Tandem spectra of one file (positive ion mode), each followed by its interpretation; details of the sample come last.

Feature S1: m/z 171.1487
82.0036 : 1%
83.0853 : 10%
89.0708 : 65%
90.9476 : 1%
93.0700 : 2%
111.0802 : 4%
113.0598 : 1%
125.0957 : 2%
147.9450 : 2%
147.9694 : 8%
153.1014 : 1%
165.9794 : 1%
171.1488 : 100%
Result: Likely formula C9H18N2O ([M+H]+, ion C9H19N2O+). Confidence 0.92. It comes off at 7.2 min.

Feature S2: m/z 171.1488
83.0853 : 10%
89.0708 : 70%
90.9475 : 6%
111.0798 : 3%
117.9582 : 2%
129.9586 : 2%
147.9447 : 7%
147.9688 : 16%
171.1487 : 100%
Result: Likely formula C9H18N2O ([M+H]+, ion C9H19N2O+). Confidence 0.92. It comes off at 7.4 min.

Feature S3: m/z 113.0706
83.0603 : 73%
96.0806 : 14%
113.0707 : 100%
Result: The ion is C5H9N2O+. Class: Azoles. Confidence 1.00. It comes off at 7.2 min.

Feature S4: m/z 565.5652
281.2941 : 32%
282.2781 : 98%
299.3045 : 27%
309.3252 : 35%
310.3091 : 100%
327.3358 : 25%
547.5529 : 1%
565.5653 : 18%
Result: The ion is C36H73N2O2+. Class: Fatty Acyls. Confidence 1.00. It comes off at 8.0 min.

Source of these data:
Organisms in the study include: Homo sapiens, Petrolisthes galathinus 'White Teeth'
MS platform: Q Exactive
Study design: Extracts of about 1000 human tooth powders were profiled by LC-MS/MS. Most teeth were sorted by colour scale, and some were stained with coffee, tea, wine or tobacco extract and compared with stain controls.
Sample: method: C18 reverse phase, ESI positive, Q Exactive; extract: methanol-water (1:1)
Data set: phase2 1000 teeth
Accession: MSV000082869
